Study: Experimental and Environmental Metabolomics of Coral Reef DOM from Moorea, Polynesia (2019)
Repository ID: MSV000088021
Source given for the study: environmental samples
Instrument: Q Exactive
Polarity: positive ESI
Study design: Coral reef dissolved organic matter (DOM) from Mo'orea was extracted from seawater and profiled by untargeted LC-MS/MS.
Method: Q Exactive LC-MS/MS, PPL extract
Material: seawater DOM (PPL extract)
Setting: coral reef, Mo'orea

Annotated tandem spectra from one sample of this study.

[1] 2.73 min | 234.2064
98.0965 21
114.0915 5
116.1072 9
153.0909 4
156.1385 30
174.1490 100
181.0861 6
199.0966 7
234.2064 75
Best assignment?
The ion is C12H28NO3+. Likely class: Organooxygen compounds.
Assigned peaks: 98.0965: C6H12N+ | 114.0915: C6H12NO+ | 116.1072: C6H14NO+ | 156.1385: C9H18NO+ (C3H10O2 lost) | 174.1490: C9H20NO2+ (C3H8O lost) | 234.2064: precursor

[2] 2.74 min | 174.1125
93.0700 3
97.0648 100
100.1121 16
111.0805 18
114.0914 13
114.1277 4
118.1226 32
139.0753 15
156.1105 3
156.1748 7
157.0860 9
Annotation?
The ion is C8H16NO3+.
Assigned peaks: 97.0648: C6H9O+ (C2H7NO2 lost) | 111.0805: C7H11O+ (CH5NO2 lost) | 139.0753: C8H11O2+ (H2O + NH3 lost) | 157.0860: C8H13O3+ (NH3 lost)

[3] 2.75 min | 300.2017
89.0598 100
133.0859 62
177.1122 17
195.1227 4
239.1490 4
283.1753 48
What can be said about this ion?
Best structure, with high confidence: Hexaethylene glycol, OCCOCCOCCOCCOCCOCCO (C12H26O7, [M+NH4]+). Likely class: Organooxygen compounds.
Candidates for C12H26O7 [M+NH4]+, with the chance of each: Hexaethylene glycol, OCCOCCOCCOCCOCCOCCO 0.95 | not listed 0.05
Assigned peaks: 89.0598: C4H9O2+ (*CCOCCO) | 133.0859: C6H13O3+ (*CCOCCOCCO) | 283.1753: C12H27O7+ (NH3 lost)

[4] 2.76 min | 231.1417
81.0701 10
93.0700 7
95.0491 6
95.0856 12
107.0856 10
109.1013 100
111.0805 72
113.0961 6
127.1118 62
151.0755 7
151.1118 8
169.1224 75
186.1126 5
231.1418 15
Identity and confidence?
The ion is C12H23O2S+.
Assigned peaks: 81.0701: C6H9+ | 93.0700: C7H9+ | 95.0491: C6H7O+ | 95.0856: C7H11+ | 107.0856: C8H11+ | 109.1013: C8H13+ | 111.0805: C7H11O+ | 113.0961: C7H13O+ | 127.1118: C8H15O+ | 151.1118: C10H15O+ (C2H8OS lost) | 169.1224: C10H17O2+ (C2H6S lost) | 231.1418: precursor

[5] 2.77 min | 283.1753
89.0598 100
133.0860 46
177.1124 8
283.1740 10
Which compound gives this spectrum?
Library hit: Hexaethylene glycol; C12H26O7; [M+H]+; OCCOCCOCCOCCOCCOCCO. (Organooxygen compounds) Co-elutes with 3, which gives this ion as a fragment: possibly formed in the source.
Assigned peaks: 89.0598: C4H9O2+ (*CCOCCO) | 133.0860: C6H13O3+ (*CCOCCOCCO) | 177.1124: C8H17O4+ (*CCOCCOCCOCCO) | 283.1740: precursor

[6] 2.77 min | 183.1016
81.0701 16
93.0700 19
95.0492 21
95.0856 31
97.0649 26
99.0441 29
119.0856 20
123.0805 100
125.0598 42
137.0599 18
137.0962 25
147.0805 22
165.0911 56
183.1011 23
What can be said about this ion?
The ion is C10H15O3+.
Assigned peaks: 81.0701: C6H9+ | 93.0700: C7H9+ (C3H6O3 lost) | 95.0492: C6H7O+ (C4H8O2 lost) | 95.0856: C7H11+ (C3H4O3 lost) | 97.0649: C6H9O+ (C4H6O2 lost) | 99.0441: C5H7O2+ (C5H8O lost) | 119.0856: C9H11+ (CH2O2 + H2O lost) | 125.0598: C7H9O2+ (C3H6O lost) | 137.0599: C8H9O2+ (C2H6O lost) | 137.0962: C9H13O+ (CH2O2 lost) | 147.0805: C10H11O+ (2 H2O lost) | 165.0911: C10H13O2+ (H2O lost) | 183.1011: precursor

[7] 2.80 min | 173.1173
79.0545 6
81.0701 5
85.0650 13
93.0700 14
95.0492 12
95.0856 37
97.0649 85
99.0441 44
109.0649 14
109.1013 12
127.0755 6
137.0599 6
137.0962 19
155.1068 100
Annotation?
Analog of gamma-Decalactone (CCCCCCC1CCC(=O)O1); mass difference +1.9793, +O -CH2. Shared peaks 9, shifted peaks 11. Likely C9H16O3, observed as [M+H]+. Treat the relationship as a lead only.
Assigned peaks: 79.0545: C6H7+ (C3H10O3 lost) | 81.0701: C6H9+ (C3H8O3 lost) | 85.0650: C5H9O+ (C4H8O2 lost) | 93.0700: C7H9+ (C2H8O3 lost) | 95.0492: C6H7O+ (C3H10O2 lost) | 95.0856: C7H11+ (C2H6O3 lost) | 97.0649: C6H9O+ (C3H8O2 lost) | 99.0441: C5H7O2+ (C4H10O lost) | 109.0649: C7H9O+ (C2H8O2 lost) | 109.1013: C8H13+ (CH2O2 + H2O lost) | 127.0755: C7H11O2+ (C2H6O lost) | 137.0962: C9H13O+ (2 H2O lost) | 155.1068: C9H15O2+ (H2O lost)

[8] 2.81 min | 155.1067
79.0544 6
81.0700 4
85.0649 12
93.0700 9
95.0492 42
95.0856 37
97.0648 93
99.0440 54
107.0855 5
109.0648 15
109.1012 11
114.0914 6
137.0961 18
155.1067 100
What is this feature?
The ion is C9H15O2+.
Assigned peaks: 79.0544: C6H7+ (C3H8O2 lost) | 85.0649: C5H9O+ (C4H6O lost) | 93.0700: C7H9+ (C2H6O2 lost) | 95.0492: C6H7O+ (C3H8O lost) | 95.0856: C7H11+ (C2H4O2 lost) | 97.0648: C6H9O+ (C3H6O lost) | 99.0440: C5H7O2+ (C4H8 lost) | 107.0855: C8H11+ (CH4O2 lost) | 109.0648: C7H9O+ (C2H6O lost) | 109.1012: C8H13+ (CH2O2 lost) | 137.0961: C9H13O+ (H2O lost) | 155.1067: precursor

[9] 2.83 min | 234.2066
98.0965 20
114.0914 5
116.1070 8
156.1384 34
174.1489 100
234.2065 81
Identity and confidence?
The ion is C12H28NO3+. Likely class: Organooxygen compounds.
Assigned peaks: 98.0965: C6H12N+ | 114.0914: C6H12NO+ | 116.1070: C6H14NO+ | 156.1384: C9H18NO+ (C3H10O2 lost) | 174.1489: C9H20NO2+ (C3H8O lost) | 234.2065: precursor

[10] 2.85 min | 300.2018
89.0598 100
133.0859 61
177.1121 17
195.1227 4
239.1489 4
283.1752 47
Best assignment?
Best structure, with high confidence: Hexaethylene glycol, OCCOCCOCCOCCOCCOCCO (C12H26O7, [M+NH4]+). Likely class: Organooxygen compounds.
Candidates for C12H26O7 [M+NH4]+, with the chance of each: Hexaethylene glycol, OCCOCCOCCOCCOCCOCCO 0.95 | not listed 0.05
Assigned peaks: 89.0598: C4H9O2+ (*CCOCCO) | 133.0859: C6H13O3+ (*CCOCCOCCO) | 283.1752: C12H27O7+ (NH3 lost)

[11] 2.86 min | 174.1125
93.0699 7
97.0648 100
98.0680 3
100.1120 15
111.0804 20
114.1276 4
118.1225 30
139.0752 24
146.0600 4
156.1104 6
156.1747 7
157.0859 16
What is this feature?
The ion is C8H16NO3+.
Assigned peaks: 93.0699: C7H9+ (CH7NO3 lost) | 97.0648: C6H9O+ (C2H7NO2 lost) | 111.0804: C7H11O+ (CH5NO2 lost) | 139.0752: C8H11O2+ (H2O + NH3 lost) | 157.0859: C8H13O3+ (NH3 lost)

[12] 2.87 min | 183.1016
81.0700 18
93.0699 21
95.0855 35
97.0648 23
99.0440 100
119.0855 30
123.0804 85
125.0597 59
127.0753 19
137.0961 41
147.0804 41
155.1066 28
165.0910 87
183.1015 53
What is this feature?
The ion is C10H15O3+.
Assigned peaks: 81.0700: C6H9+ | 93.0699: C7H9+ (C3H6O3 lost) | 95.0855: C7H11+ (C3H4O3 lost) | 97.0648: C6H9O+ (C4H6O2 lost) | 99.0440: C5H7O2+ (C5H8O lost) | 119.0855: C9H11+ (CH2O2 + H2O lost) | 125.0597: C7H9O2+ (C3H6O lost) | 127.0753: C7H11O2+ (C3H4O lost) | 137.0961: C9H13O+ (CH2O2 lost) | 147.0804: C10H11O+ (2 H2O lost) | 155.1066: C9H15O2+ (CO lost) | 165.0910: C10H13O2+ (H2O lost) | 183.1015: precursor

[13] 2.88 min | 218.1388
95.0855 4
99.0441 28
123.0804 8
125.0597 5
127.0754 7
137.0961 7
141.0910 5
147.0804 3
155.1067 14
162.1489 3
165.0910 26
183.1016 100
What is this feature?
Likely formula C10H16O4 ([M+NH4]+, ion C10H20NO4+).
Candidates for C10H16O4 [M+NH4]+, with the chance of each: 6,9-dioxo-decanoic acid, CC(=O)CCC(=O)CCCCC(=O)O 0.22 | not listed 0.78
Assigned peaks: 99.0441: C5H7O2+ | 125.0597: C7H9O2+ (C3H11NO2 lost) | 127.0754: C7H11O2+ (C3H9NO2 lost) | 137.0961: C9H13O+ (CH7NO3 lost) | 141.0910: C8H13O2+ (C2H7NO2 lost) | 155.1067: C9H15O2+ (CH5NO2 lost) | 165.0910: C10H13O2+ (2 H2O + NH3 lost) | 183.1016: C10H15O3+ (H2O + NH3 lost)

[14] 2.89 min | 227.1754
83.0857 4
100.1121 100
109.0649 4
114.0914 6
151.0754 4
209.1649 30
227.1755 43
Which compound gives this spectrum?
The ion is C12H23N2O2+.
Assigned peaks: 100.1121: C6H14N+ | 109.0649: C7H9O+ | 114.0914: C6H12NO+ | 209.1649: C12H21N2O+ (H2O lost) | 227.1755: precursor

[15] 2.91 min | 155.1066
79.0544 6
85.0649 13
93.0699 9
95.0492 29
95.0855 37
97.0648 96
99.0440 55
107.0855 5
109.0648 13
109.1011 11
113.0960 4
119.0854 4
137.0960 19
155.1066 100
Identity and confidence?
The ion is C9H15O2+.
Assigned peaks: 79.0544: C6H7+ (C3H8O2 lost) | 85.0649: C5H9O+ (C4H6O lost) | 93.0699: C7H9+ (C2H6O2 lost) | 95.0492: C6H7O+ (C3H8O lost) | 95.0855: C7H11+ (C2H4O2 lost) | 97.0648: C6H9O+ (C3H6O lost) | 99.0440: C5H7O2+ (C4H8 lost) | 107.0855: C8H11+ (CH4O2 lost) | 109.0648: C7H9O+ (C2H6O lost) | 109.1011: C8H13+ (CH2O2 lost) | 113.0960: C7H13O+ (C2H2O lost) | 137.0960: C9H13O+ (H2O lost) | 155.1066: precursor

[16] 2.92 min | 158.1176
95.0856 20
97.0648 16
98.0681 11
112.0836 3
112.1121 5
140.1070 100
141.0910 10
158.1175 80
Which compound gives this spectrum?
Likely formula C8H15NO2 ([M+H]+, ion C8H16NO2+).
Assigned peaks: 95.0856: C7H11+ (CH5NO2 lost) | 97.0648: C6H9O+ (C2H7NO lost) | 112.1121: C7H14N+ (CH2O2 lost) | 140.1070: C8H14NO+ (H2O lost) | 141.0910: C8H13O2+ (NH3 lost) | 158.1175: precursor

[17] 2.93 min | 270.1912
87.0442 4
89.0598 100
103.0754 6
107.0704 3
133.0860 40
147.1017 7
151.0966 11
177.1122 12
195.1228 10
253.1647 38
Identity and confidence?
Likely formula C11H24O6 ([M+NH4]+, ion C11H28NO6+). Likely class: Organooxygen compounds.
Candidates for C11H24O6 [M+NH4]+, with the chance of each: CC(CO)OCCOCCOCCOCCO (in silico) 0.10 | CC(O)COCCOCCOCCOCCO 0.10 | 2,5,8,11,14-Pentaoxahexadecan-16-ol, COCCOCCOCCOCCOCCO 0.07 | not listed 0.73
Assigned peaks: 87.0442: C4H7O2+ | 89.0598: C4H9O2+ | 103.0754: C5H11O2+ | 133.0860: C6H13O3+ | 147.1017: C7H15O3+ | 151.0966: C6H15O4+ | 177.1122: C8H17O4+ (C3H11NO2 lost) | 195.1228: C8H19O5+ (C3H9NO lost) | 253.1647: C11H25O6+ (NH3 lost)

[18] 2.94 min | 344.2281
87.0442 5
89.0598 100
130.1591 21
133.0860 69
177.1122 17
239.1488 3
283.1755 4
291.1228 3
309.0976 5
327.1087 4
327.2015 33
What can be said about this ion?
The ion is C14H34NO8+.
Assigned peaks: 87.0442: C4H7O2+ | 89.0598: C4H9O2+ | 133.0860: C6H13O3+ | 177.1122: C8H17O4+ | 327.2015: C14H31O8+ (NH3 lost)

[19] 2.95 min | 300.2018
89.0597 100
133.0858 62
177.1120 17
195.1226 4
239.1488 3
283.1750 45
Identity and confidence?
Best structure, with high confidence: Hexaethylene glycol, OCCOCCOCCOCCOCCOCCO (C12H26O7, [M+NH4]+). Likely class: Organooxygen compounds.
Candidates for C12H26O7 [M+NH4]+, with the chance of each: Hexaethylene glycol, OCCOCCOCCOCCOCCOCCO 0.95 | not listed 0.05
Assigned peaks: 89.0597: C4H9O2+ (*CCOCCO) | 133.0858: C6H13O3+ (*CCOCCOCCO) | 283.1750: C12H27O7+ (NH3 lost)

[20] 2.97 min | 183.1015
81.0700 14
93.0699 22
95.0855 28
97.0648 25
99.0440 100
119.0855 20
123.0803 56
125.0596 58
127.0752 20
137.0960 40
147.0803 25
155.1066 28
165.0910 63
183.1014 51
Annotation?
The ion is C10H15O3+.
Assigned peaks: 81.0700: C6H9+ | 93.0699: C7H9+ (C3H6O3 lost) | 95.0855: C7H11+ (C3H4O3 lost) | 97.0648: C6H9O+ (C4H6O2 lost) | 99.0440: C5H7O2+ (C5H8O lost) | 119.0855: C9H11+ (CH2O2 + H2O lost) | 125.0596: C7H9O2+ (C3H6O lost) | 127.0752: C7H11O2+ (C3H4O lost) | 137.0960: C9H13O+ (CH2O2 lost) | 147.0803: C10H11O+ (2 H2O lost) | 155.1066: C9H15O2+ (CO lost) | 165.0910: C10H13O2+ (H2O lost) | 183.1014: precursor

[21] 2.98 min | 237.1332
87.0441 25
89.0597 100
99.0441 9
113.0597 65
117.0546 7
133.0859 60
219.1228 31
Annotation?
Likely formula C10H20O6 ([M+H]+, ion C10H21O6+).
Assigned peaks: 87.0441: C4H7O2+ | 89.0597: C4H9O2+ | 99.0441: C5H7O2+ | 113.0597: C6H9O2+ | 117.0546: C5H9O3+ | 133.0859: C6H13O3+ | 219.1228: C10H19O5+ (H2O lost)

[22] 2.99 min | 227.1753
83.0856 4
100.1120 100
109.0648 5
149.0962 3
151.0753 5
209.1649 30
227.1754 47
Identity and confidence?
The ion is C12H23N2O2+.
Assigned peaks: 83.0856: C6H11+ | 100.1120: C6H14N+ | 109.0648: C7H9O+ | 209.1649: C12H21N2O+ (H2O lost) | 227.1754: precursor

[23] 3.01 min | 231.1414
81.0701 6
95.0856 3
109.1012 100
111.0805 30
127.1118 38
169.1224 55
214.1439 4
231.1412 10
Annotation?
The ion is C12H23O2S+.
Assigned peaks: 81.0701: C6H9+ | 109.1012: C8H13+ | 111.0805: C7H11O+ | 127.1118: C8H15O+ | 169.1224: C10H17O2+ (C2H6S lost) | 231.1412: precursor

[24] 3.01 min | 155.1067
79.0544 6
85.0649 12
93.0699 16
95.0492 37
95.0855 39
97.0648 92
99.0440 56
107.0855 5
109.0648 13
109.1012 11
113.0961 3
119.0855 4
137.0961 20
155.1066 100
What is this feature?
The ion is C9H15O2+. Possibly formed in the source.
Assigned peaks: 79.0544: C6H7+ (C3H8O2 lost) | 85.0649: C5H9O+ (C4H6O lost) | 93.0699: C7H9+ (C2H6O2 lost) | 95.0492: C6H7O+ (C3H8O lost) | 95.0855: C7H11+ (C2H4O2 lost) | 97.0648: C6H9O+ (C3H6O lost) | 99.0440: C5H7O2+ (C4H8 lost) | 107.0855: C8H11+ (CH4O2 lost) | 109.0648: C7H9O+ (C2H6O lost) | 109.1012: C8H13+ (CH2O2 lost) | 119.0855: C9H11+ (2 H2O lost) | 137.0961: C9H13O+ (H2O lost) | 155.1066: precursor

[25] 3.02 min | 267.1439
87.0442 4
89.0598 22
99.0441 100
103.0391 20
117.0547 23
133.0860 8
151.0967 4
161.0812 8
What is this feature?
Likely formula C11H22O7 ([M+H]+, ion C11H23O7+).
Candidates for C11H22O7 [M+H]+, with the chance of each: O=C(O)CCOCCOCCOCCOCCO (in silico) 0.04 | O=C(CCO)OCCOCCOCCOCCO (in silico) 0.03 | O=C(CCOCCO)OCCOCCOCCO (in silico) 0.03 | not listed 0.90
Assigned peaks: 89.0598: C4H9O2+ | 99.0441: C5H7O2+ | 103.0391: C4H7O3+ | 117.0547: C5H9O3+ | 133.0860: C6H13O3+ | 151.0967: C6H15O4+ | 161.0812: C7H13O4+

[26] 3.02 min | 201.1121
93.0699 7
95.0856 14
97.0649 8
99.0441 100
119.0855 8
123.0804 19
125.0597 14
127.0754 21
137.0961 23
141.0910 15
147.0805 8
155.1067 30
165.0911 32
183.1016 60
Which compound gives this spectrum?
The ion is C10H17O4+.
Assigned peaks: 93.0699: C7H9+ | 95.0856: C7H11+ | 97.0649: C6H9O+ | 99.0441: C5H7O2+ | 119.0855: C9H11+ (CH6O4 lost) | 125.0597: C7H9O2+ (C3H8O2 lost) | 127.0754: C7H11O2+ (C3H6O2 lost) | 137.0961: C9H13O+ (CH2O2 + H2O lost) | 141.0910: C8H13O2+ (C2H4O2 lost) | 147.0805: C10H11O+ (3 H2O lost) | 155.1067: C9H15O2+ (CH2O2 lost) | 165.0911: C10H13O2+ (2 H2O lost) | 183.1016: C10H15O3+ (H2O lost)

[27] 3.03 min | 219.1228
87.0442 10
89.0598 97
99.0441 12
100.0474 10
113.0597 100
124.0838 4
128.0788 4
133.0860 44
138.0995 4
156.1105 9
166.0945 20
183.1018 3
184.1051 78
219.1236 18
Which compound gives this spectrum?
Likely formula C10H18O5 ([M+H]+, ion C10H19O5+).
Assigned peaks: 87.0442: C4H7O2+ | 89.0598: C4H9O2+ | 99.0441: C5H7O2+ | 113.0597: C6H9O2+ | 133.0860: C6H13O3+ (C4H6O2 lost) | 219.1236: precursor

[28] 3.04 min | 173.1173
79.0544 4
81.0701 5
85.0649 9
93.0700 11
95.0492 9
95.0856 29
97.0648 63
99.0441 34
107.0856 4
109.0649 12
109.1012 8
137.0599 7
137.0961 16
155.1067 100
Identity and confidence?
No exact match. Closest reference: gamma-Decalactone, CCCCCCC1CCC(=O)O1 ([M+H]+ 171.1380), shifted by +1.9793 (+O -CH2). (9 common, 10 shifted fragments) That gives C9H16O3 ([M+H]+). Treat the relationship as a lead only.
Assigned peaks: 79.0544: C6H7+ (C3H10O3 lost) | 81.0701: C6H9+ (C3H8O3 lost) | 85.0649: C5H9O+ (C4H8O2 lost) | 93.0700: C7H9+ (C2H8O3 lost) | 95.0492: C6H7O+ (C3H10O2 lost) | 95.0856: C7H11+ (C2H6O3 lost) | 97.0648: C6H9O+ (C3H8O2 lost) | 99.0441: C5H7O2+ (C4H10O lost) | 107.0856: C8H11+ (CH6O3 lost) | 109.0649: C7H9O+ (C2H8O2 lost) | 109.1012: C8H13+ (CH2O2 + H2O lost) | 137.0961: C9H13O+ (2 H2O lost) | 155.1067: C9H15O2+ (H2O lost)

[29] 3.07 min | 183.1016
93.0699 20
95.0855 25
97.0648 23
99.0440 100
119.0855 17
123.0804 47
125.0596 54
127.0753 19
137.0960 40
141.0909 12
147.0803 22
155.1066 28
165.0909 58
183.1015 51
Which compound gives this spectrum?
The ion is C10H15O3+.
Assigned peaks: 93.0699: C7H9+ (C3H6O3 lost) | 95.0855: C7H11+ (C3H4O3 lost) | 97.0648: C6H9O+ (C4H6O2 lost) | 99.0440: C5H7O2+ (C5H8O lost) | 119.0855: C9H11+ (CH2O2 + H2O lost) | 125.0596: C7H9O2+ (C3H6O lost) | 127.0753: C7H11O2+ (C3H4O lost) | 137.0960: C9H13O+ (CH2O2 lost) | 141.0909: C8H13O2+ (C2H2O lost) | 147.0803: C10H11O+ (2 H2O lost) | 155.1066: C9H15O2+ (CO lost) | 165.0909: C10H13O2+ (H2O lost) | 183.1015: precursor

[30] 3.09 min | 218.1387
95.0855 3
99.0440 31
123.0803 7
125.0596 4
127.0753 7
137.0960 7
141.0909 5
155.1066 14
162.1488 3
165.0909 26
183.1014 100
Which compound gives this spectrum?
Likely formula C10H16O4 ([M+NH4]+, ion C10H20NO4+).
Candidates for C10H16O4 [M+NH4]+, with the chance of each: 6,9-dioxo-decanoic acid, CC(=O)CCC(=O)CCCCC(=O)O 0.22 | not listed 0.78
Assigned peaks: 99.0440: C5H7O2+ | 125.0596: C7H9O2+ (C3H11NO2 lost) | 127.0753: C7H11O2+ (C3H9NO2 lost) | 137.0960: C9H13O+ (CH7NO3 lost) | 141.0909: C8H13O2+ (C2H7NO2 lost) | 155.1066: C9H15O2+ (CH5NO2 lost) | 165.0909: C10H13O2+ (2 H2O + NH3 lost) | 183.1014: C10H15O3+ (H2O + NH3 lost)
